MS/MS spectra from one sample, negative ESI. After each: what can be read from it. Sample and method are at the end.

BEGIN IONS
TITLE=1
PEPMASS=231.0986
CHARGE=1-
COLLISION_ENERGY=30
116.0716 100 C5H10NO2-
187.1087 66 C8H15N2O3-
213.0880 32 C9H13N2O4-
143.1189 18 C7H15N2O-
169.0979 16 C8H13N2O2-
128.0718 11 C6H10NO2-
196.0610 11 C9H10NO4-
130.0872 11 C6H12NO2-
74.0247 9 C2H4NO2-
113.0356 8 C4H5N2O2-
126.0922 6 C7H12NO-
170.0827 4 C8H12NO3-
142.0870 4 C7H12NO2-
152.0721 4
126.0557 3
190.0715 3
125.0607 3
117.0752 3
87.0086 2
195.9116 2
110.0014 2
126.0439 2
131.8347 2
END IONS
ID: The ion is C9H15N2O5-. Estimated probability 1.00. RT = 1.5 min

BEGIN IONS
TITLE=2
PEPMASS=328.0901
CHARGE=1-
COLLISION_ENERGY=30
150.0425 100 C5H4N5O-
282.0841 76 C10H12N5O5-
109.0570 42
88.0402 40 C3H6NO2-
50.0785 36
END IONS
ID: The ion is C11H14N5O7-. Estimated probability 0.92. RT = 1.5 min

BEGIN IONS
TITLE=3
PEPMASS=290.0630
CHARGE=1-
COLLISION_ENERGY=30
61.9884 100
128.0350 9 C5H6NO3-
88.0402 4
219.0816 4
201.9887 3
189.9524 3
200.0569 2
188.9491 2
182.8943 2
146.0454 2
END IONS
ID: Level 4: C9H12N3O8-. RT = 1.5 min

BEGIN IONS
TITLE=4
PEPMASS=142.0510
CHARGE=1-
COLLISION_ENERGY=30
100.0403 100 C4H6NO2-
142.0516 26 precursor
98.0610 13 C5H8NO-
58.0297 13 C2H4NO-
END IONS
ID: Likely formula C6H9NO3 ([M-H]-, ion C6H8NO3-). Estimated probability 0.99. RT = 1.4 min.
Candidates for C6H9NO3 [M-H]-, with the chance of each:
1-acetylazetidine-2-carboxylic acid, CC(=O)N1CCC1C(=O)O 0.09
1-acetamidocyclopropane-1-carboxylic acid, CC(=O)NC1(C(=O)O)CC1 0.06
2-acetamidobut-2-enoic acid, CC=C(NC(C)=O)C(=O)O 0.04
something else 0.81

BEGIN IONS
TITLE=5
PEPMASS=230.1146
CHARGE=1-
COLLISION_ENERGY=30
116.0716 100 C5H10NO2-
230.1151 55 precursor
113.0357 38 C4H5N2O2-
98.0248 33 C4H4NO2-
213.0881 23 C9H13N2O4-
187.1086 21 C8H15N2O3-
127.0878 20 C6H11N2O-
115.0039 18 C4H3O4-
169.0984 15 C8H13N2O2-
143.1187 9 C7H15N2O-
71.0138 8 C3H3O2-
128.0350 6 C5H6NO3-
196.0624 6
186.0227 6
168.0669 5 C8H10NO3-
102.0562 5 C4H8NO2-
58.0298 5 C2H4NO-
142.0332 4
82.0298 3
84.0454 3
124.0403 3
85.8977 3
74.0248 2
86.9317 2
130.0877 2
134.9528 2
END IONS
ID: The ion is C9H16N3O4-. Class: Carboxylic acids and derivatives. Estimated probability 1.00. RT = 1.4 min

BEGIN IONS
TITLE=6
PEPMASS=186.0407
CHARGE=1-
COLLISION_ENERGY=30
100.0403 100 C4H6NO2-
142.0507 30 C6H8NO3-
125.0243 19 C6H5O3-
98.0612 10 C5H8NO-
143.1192 9
99.0452 8 C5H7O2-
130.0873 4
73.0406 4
58.0298 3
116.0718 2
63.9342 2
108.9248 2
END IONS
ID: Likely formula C7H9NO5 ([M-H]-, ion C7H8NO5-). Estimated probability 0.98. RT = 1.5 min.
Candidates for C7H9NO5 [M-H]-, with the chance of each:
2-acetamidopent-2-enedioic acid, CC(=O)NC(=CCC(=O)O)C(=O)O 0.18
Macpca, O=C(O)CC(=O)NC1(C(=O)O)CC1 0.15
something else 0.67

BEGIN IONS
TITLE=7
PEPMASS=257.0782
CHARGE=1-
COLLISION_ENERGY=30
257.0787 100 precursor
167.0461 54 C7H7N2O3-
124.0404 52 C6H6NO2-
125.0355 40 C5H5N2O2- (*n1cc(C)c(O)nc1=O)
214.0729 11 C9H12NO5-
112.0404 11
197.0937 7
80.0505 6 C5H6N-
154.0516 6 C7H8NO3-
96.0452 5 C5H6NO-
142.0502 5 C6H8NO3-
END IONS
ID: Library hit: 5-Methyluridine; C10H14N2O6; [M-H]-; OC1C(CO)OC(n2cc(C)c(O)nc2=O)C1O. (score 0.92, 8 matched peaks). RT = 1.8 min

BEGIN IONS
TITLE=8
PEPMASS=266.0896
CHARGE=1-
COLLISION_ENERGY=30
135.0311 100 C5H3N4O-
150.0420 24 C5H4N5O-
266.0892 20 precursor
133.0154 3
176.0577 3
92.0253 1
END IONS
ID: Tentative composition C10H12N5O4-. Estimated probability 0.84. RT = 1.5 min

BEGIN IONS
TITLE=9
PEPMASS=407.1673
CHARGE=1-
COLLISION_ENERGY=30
407.1670 100 precursor
245.1142 61 C10H17N2O5-
201.1245 34 C9H17N2O3-
129.1033 27 C6H13N2O-
130.0873 26 C6H12NO2-
317.1352 25 C13H21N2O7-
115.0035 23 C4H3O4-
183.1137 19 C9H15N2O2-
88.0404 15 C3H6NO2-
71.0138 10 C3H3O2-
227.1030 6 C10H15N2O4-
255.1357 6 C12H19N2O4-
132.0302 5 C4H6NO4-
114.0922 4 C6H12NO-
389.1571 4 C16H25N2O9-
287.1254 4 C12H19N2O6-
273.1448 3 C12H21N2O5-
153.1033 2
213.1249 2
61.9881 2
116.0716 2
128.0352 2
246.1181 2
139.0875 2
347.1456 2
70.0295 1
103.9201 1
202.1088 1
243.1360 1
318.1375 1
186.1149 1
237.1246 1
299.1263 1
74.0246 1
171.1134 1
101.0234 1
END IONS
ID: The ion is C16H27N2O10-. Estimated probability 1.00. RT = 1.6 min

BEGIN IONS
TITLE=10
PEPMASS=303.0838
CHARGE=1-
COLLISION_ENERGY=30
257.0779 100 C10H13N2O6-
125.0356 18 C5H5N2O2-
167.0461 14 C7H7N2O3-
169.0974 6 C8H13N2O2-
187.1098 6
87.0088 6 C3H3O3-
61.9886 5
258.0800 5
143.1192 5
124.0400 5 C6H6NO2-
103.0402 5 C4H7O3-
128.0360 5 C5H6NO3-
154.1011 4
88.0403 4
END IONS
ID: The ion is C11H15N2O8-. Estimated probability 0.99. RT = 1.8 min

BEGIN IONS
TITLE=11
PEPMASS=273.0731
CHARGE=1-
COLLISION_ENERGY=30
227.0674 100 C9H11N2O5-
117.0193 99 C4H5O4-
184.0617 27 C8H10NO4-
173.0926 22 C7H13N2O3-
73.0294 16 C3H5O2-
125.0242 14 C6H5O3-
114.0560 9 C5H8NO2-
133.0143 8 C4H5O5-
201.1252 8
183.0297 8 C8H7O5-
195.0772 7 C9H11N2O3-
230.1146 7
98.0241 5 C4H4NO2-
211.0726 5 C9H11N2O4-
220.0493 4
90.0211 4
END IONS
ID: The ion is C10H13N2O7-. Estimated probability 0.98. RT = 1.4 min

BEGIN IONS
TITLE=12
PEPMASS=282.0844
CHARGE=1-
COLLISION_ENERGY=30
150.0420 100 C5H4N5O- (*n1cnc2c(=O)nc(N)[nH]c21)
282.0844 36 precursor
133.0154 10
61.9883 2
126.0306 2 C4H4N3O2-
151.0454 1
107.0358 1
108.0202 1 C4H2N3O-
END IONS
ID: Putatively Guanosine (C10H13N5O5, [M-H]-): Nc1nc(=O)c2ncn(C3OC(CO)C(O)C3O)c2[nH]1. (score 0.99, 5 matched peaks). RT = 1.4 min

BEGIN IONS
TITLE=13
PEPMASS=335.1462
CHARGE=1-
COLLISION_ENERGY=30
335.1461 100 precursor
215.1038 86 C9H15N2O4-
173.0932 31 C7H13N2O3-
114.0922 27 C6H12NO-
74.0247 25 C2H4NO2-
245.1139 21 C10H17N2O5-
117.0191 16 C4H5O4-
317.1350 14 C13H21N2O7-
158.0818 9 C7H12NO3-
129.1030 9 C6H13N2O-
141.1032 9 C7H13N2O-
111.0087 5 C5H3O3-
59.0137 4 C2H3O2-
73.0294 4 C3H5O2-
171.0774 4 C7H11N2O3-
61.9883 4
71.0137 3
171.1135 3
267.0720 3
216.1070 3
154.9993 3
183.0785 3
283.9179 2
273.0334 2
END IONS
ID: The ion is C13H23N2O8-. Estimated probability 1.00. RT = 1.4 min

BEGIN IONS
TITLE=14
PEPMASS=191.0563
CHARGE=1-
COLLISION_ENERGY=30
191.0561 100 precursor
131.0349 67 C5H7O4-
111.0086 34 C5H3O3-
101.0246 33 C4H5O3-
173.0457 30 C7H9O5-
129.0556 29 C6H9O3-
102.9485 26
101.0608 25 C5H9O2-
71.0503 25 C4H7O-
99.0453 18 C5H7O2-
113.0244 15 C5H5O3-
111.0451 15 C6H7O2-
87.0088 13 C3H3O3-
146.9385 8
85.0293 7 C4H5O2-
59.0137 5 C2H3O2-
147.0656 4 C6H11O4-
155.0360 4
177.9109 4
91.1264 3
END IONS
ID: The ion is C7H11O6-. Estimated probability 1.00. RT = 1.4 min

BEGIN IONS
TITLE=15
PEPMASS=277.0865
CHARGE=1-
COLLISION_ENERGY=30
88.0403 100 C3H6NO2-
259.0753 89 C10H15N2O4S-
187.0546 80 C7H11N2O2S-
277.0876 41 precursor
74.0246 17 C2H4NO2-
148.0437 16 C5H10NO2S-
139.0504 7 C6H7N2O2-
109.0899 6
141.0674 5 C6H9N2O2-
97.8874 5
END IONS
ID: Likely formula C10H18N2O5S ([M-H]-, ion C10H17N2O5S-). Estimated probability 0.99. RT = 1.7 min

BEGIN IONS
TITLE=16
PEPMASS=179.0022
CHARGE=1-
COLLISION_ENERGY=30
90.9859 100 C2H3O2S-
163.0401 42
119.0501 24
87.0087 17 C3H3O3-
179.0018 13 precursor
72.0091 13
135.0121 11 C4H7O3S-
93.0344 10
59.0138 3
77.0067 3
134.9882 2
117.0018 2
107.0500 2
89.0242 2
71.0138 2
121.0293 1
161.0465 1
134.0611 1
END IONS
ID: Likely formula C5H8O5S ([M-H]-, ion C5H7O5S-). Estimated probability 0.99. RT = 1.4 min.
Candidates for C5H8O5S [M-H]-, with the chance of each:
3-(carboxymethylsulfanyl)-2-hydroxypropanoic acid, O=C(O)CSCC(O)C(=O)O 0.44
O=C(O)CSC(CO)C(=O)O (in silico) 0.04
S-(2-hydroxyacetyl) 2,3-dihydroxypropanethioate, O=C(CO)SC(=O)C(O)CO 0.03
something else 0.49

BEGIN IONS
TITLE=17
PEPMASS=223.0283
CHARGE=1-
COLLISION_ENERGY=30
135.0121 100 C4H7O3S-
91.0223 48 C3H7OS-
223.0278 22 precursor
89.0066 10 C3H5OS-
179.0391 9 C6H11O4S-
120.9960 5 C3H5O3S-
110.0725 5
161.0269 4 C6H9O3S-
87.0088 4 C3H3O3-
92.9286 4
90.9915 4
END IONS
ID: The ion is C7H11O6S-. Estimated probability 0.97. RT = 1.4 min

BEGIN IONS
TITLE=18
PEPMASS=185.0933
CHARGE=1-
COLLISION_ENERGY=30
69.0346 100 C4H5O-
185.0930 72 precursor
141.1031 70 C7H13N2O-
117.0193 39
125.0243 28 C6H5O3-
100.0402 20 C4H6NO2-
139.0876 20 C7H11N2O-
73.0294 10 C3H5O2-
125.0721 10 C6H9N2O-
142.0509 9 C6H8NO3-
57.9757 8
142.0878 6 C7H12NO2-
156.9997 6
59.0141 5 C2H3O2-
167.0833 4 C8H11N2O2-
111.0081 4 C5H3O3-
125.0347 4 C5H5N2O2-
63.0964 4
END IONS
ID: The ion is C8H13N2O3-. Estimated probability 0.99. RT = 1.5 min

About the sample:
Acquired on: Thermo Scientific Q Exactive Plus
Repository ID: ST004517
